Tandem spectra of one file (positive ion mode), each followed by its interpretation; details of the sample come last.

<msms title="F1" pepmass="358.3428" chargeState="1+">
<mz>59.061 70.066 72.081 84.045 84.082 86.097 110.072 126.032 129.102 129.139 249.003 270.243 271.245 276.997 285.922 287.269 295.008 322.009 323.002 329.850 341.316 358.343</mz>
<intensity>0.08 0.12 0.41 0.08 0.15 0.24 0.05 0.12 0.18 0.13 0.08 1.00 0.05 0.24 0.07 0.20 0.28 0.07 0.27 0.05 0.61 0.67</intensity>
<ion>"C2H7N2+" "C4H8N+" "C4H10N+" "C4H6NO+" "C5H10N+" "C5H12N+" "C5H8N3+" "" "C6H13N2O+" "C7H17N2+" "" "C16H32NO2+ (loss of C4H12N2)" "" "" "" "" "" "" "" "" "" "precursor"</ion>
</msms>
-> Likely formula C20H43N3O2 ([M+H]+, ion C20H44N3O2+). Elutes at 1.5 min.

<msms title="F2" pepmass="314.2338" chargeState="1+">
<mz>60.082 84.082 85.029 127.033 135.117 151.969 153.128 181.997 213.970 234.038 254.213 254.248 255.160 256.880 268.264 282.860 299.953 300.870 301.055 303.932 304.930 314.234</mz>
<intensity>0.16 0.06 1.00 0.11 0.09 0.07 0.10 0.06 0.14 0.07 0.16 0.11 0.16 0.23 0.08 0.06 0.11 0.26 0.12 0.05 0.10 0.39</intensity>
<ion>"C3H10N+" "C5H10N+" "C4H5O2+" "" "C10H15+" "" "C10H17O+" "" "" "" "C15H28NO2+ (loss of C2H4O2)" "" "C14H23O4+ (loss of C3H9N)" "" "" "" "" "" "" "" "" "precursor"</ion>
</msms>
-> [M+H]+ of CAR 10:1, C17H31NO4 (rule-based lipid annotation). Double-bond position and branching are not determined. Elutes at 1.8 min.

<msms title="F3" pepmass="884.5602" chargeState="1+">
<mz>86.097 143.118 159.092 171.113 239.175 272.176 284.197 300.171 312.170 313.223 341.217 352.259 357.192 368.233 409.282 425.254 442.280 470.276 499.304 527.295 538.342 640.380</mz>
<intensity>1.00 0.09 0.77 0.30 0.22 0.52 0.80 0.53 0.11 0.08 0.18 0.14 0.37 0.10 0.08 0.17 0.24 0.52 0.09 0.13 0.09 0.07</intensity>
<ion>"C5H12N+" "C7H15N2O+" "C10H11N2+" "C8H15N2O2+" "C11H21N5O+•" "" "C14H26N3O3+" "C15H20N6O+•" "C16H20N6O+•" "" "C15H33O8+" "" "C18H29O7+" "" "" "C23H37O7+" "" "C24H40NO8+" "" "C22H39N8O7+" "" "C28H50N9O8+"</ion>
</msms>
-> Likely formula C45H73N9O9 ([M+H]+, ion C45H74N9O9+). Elutes at 3.6 min.

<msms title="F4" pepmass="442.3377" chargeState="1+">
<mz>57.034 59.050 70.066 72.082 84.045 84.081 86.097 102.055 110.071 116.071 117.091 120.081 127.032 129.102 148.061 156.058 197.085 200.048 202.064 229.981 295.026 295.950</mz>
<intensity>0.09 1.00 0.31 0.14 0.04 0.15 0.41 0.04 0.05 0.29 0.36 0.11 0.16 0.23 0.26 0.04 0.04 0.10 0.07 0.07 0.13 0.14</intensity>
<ion>"C3H5O+" "C3H7O+" "" "" "" "" "" "" "" "" "C6H13O2+" "" "" "" "" "" "" "" "" "" "" ""</ion>
</msms>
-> The ion is C21H48NO8+. Likely class: Organooxygen compounds. Elutes at 1.2 min.

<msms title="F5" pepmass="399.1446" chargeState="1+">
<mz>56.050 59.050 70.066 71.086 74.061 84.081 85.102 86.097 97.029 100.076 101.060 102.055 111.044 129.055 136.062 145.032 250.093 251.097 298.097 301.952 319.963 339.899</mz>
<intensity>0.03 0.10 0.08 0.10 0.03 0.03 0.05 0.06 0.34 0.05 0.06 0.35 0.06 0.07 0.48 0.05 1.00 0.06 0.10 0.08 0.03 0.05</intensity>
<ion>"" "C3H7O+" "C4H8N+" "C5H11+" "" "" "C6H13+" "C5H12N+" "C5H5O2+" "C5H10NO+" "C5H9O2+" "C4H8NO2+" "C6H7O2+" "C6H9O3+" "" "C6H9O2S+" "C10H12N5O3+" "" "C11H16N5O3S+" "" "" ""</ion>
</msms>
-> [M]+ of C15H23N6O5S: S-adenosyl-L-methionine, C[S+](CCC(N)C(=O)O)CC1OC(n2cnc3c(N)ncnc32)C(O)C1O, or an isomer much like it. Elutes at 2.0 min.
Possible structures for C15H23N6O5S [M+H]+ (probability): S-adenosyl-L-methionine, C[S+](CCC(N)C(=O)O)CC1OC(n2cnc3c(N)ncnc32)C(O)C1O 30%; none of these 70%

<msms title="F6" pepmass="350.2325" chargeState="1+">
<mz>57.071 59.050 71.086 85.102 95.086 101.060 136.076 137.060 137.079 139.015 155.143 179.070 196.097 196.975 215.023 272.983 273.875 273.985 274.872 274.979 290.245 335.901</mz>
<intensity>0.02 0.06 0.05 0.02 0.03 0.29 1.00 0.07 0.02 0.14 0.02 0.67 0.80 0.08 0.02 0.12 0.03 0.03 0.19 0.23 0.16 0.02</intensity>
<ion>"" "C3H7O+" "C5H11+" "" "" "C5H9O2+" "C8H10NO+" "C8H9O2+" "" "" "" "C10H11O3+" "C10H14NO3+" "" "" "" "" "" "" "" "" ""</ion>
</msms>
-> Likely formula C20H31NO4 ([M+H]+, ion C20H32NO4+). Likely class: Carboxylic acids and derivatives. Elutes at 7.1 min.
Possible structures for C20H31NO4 [M+H]+ (probability): methyl 2-(decanoylamino)-3-(4-hydroxyphenyl)propanoate, CCCCCCCCCC(=O)NC(Cc1ccc(O)cc1)C(=O)OC (in silico) 21%; none of these 79%

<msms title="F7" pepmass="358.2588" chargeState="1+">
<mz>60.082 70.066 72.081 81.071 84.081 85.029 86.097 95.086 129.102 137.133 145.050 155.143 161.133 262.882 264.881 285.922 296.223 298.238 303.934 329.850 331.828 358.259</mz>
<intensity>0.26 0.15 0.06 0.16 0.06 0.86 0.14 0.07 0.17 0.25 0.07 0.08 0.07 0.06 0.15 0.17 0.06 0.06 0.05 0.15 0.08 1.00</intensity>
<ion>"C3H10N+" "C4H8N+" "C4H10N+" "C6H9+" "C5H10N+" "C4H5O2+" "C5H12N+" "C7H11+" "" "C10H17+" "C6H9O4+" "C10H19O+" "C12H17+" "" "" "" "C17H30NO3+ (loss of C2H6O2)" "C17H32NO3+ (loss of C2H4O2)" "" "" "" "precursor"</ion>
</msms>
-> Lipid: CAR 12:1;O (C19H35NO5, [M+H]+). Elutes at 2.3 min.

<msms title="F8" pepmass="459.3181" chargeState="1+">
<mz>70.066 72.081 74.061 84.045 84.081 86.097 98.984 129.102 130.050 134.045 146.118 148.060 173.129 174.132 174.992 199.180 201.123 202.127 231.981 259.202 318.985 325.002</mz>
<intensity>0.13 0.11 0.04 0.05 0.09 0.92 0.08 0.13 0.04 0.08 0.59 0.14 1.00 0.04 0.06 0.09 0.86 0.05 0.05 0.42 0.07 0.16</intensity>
<ion>"C4H8N+" "C4H10N+" "C3H8NO+" "C4H6NO+" "C5H10N+" "C5H12N+" "" "C6H13N2O+" "C5H8NO3+" "C4H8NO4+" "C7H16NO2+" "C5H10NO4+" "C8H17N2O2+" "" "" "" "C9H17N2O3+" "" "" "C13H27N2O3+" "" ""</ion>
</msms>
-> Likely formula C22H42N4O6 ([M+H]+, ion C22H43N4O6+). Likely class: Polypeptides. Elutes at 1.3 min.

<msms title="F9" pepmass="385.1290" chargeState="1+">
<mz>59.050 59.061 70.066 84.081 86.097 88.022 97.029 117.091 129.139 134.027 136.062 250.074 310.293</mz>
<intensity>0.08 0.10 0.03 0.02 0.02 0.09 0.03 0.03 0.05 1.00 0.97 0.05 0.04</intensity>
<ion>"" "" "" "" "" "C3H6NS+" "C5H5O2+" "" "" "C4H8NO2S+ (piece *SCCC(N)C(=O)O)" "" "" ""</ion>
</msms>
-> [M+H]+ of S-adenosylhomocysteine (C14H20N6O5S); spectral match. Nc1ncnc2c1ncn2C1OC(CSCCC(N)C(=O)O)C(O)C1O. Elutes at 1.2 min.

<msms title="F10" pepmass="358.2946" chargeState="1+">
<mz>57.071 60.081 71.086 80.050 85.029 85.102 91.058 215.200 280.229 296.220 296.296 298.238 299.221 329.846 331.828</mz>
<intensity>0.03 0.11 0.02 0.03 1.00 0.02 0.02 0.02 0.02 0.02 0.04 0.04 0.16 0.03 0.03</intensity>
<ion>"" "C3H10N+" "" "" "C4H5O2+" "" "" "" "" "" "" "" "" "" ""</ion>
</msms>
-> Fragments are those of a acylcarnitine. Mass fits CAR 13:0, C20H39NO4, as [M+H]+. Elutes at 8.3 min.

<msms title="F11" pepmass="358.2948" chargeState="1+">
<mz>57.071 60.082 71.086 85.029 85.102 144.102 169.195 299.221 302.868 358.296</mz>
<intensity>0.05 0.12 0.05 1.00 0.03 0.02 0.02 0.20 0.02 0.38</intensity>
<ion>"C4H9+" "C3H10N+" "C5H11+" "C4H5O2+" "" "" "" "" "" "precursor"</ion>
</msms>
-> CAR 13:0, C20H39NO4, [M+H]+; acylcarnitine by its class-specific fragments. Elutes at 7.9 min.

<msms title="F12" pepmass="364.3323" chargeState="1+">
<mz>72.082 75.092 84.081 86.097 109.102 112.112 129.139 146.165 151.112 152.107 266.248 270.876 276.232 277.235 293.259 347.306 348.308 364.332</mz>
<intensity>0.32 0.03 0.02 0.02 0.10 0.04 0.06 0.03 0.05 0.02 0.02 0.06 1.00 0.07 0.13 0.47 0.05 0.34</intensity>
<ion>"C4H10N+" "" "" "" "C8H13+" "" "C7H17N2+" "" "C10H15O+" "" "" "" "C18H30NO+ (loss of C4H12N2)" "" "C18H33N2O+ (loss of C4H9N)" "" "" "precursor"</ion>
</msms>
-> Likely formula C22H41N3O ([M+H]+, ion C22H42N3O+). Elutes at 2.0 min.
Possible structures for C22H41N3O [M+H]+ (probability): CC(C)=CCCC(C)=CCCC(C)=CC(=O)NCCCNCCCCN (in silico) 10%; CC(C)=CCCC(C)=CCCC(C)=CC(=O)NCCCCNCCCN (in silico) 4%; none of these 86%

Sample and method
Organism or sample type: Bathymodiolus gladius
MS platform: Q Exactive
Preparation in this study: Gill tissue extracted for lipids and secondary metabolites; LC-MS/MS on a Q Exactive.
Material: gill tissue
Title: Bathymodiolus comp
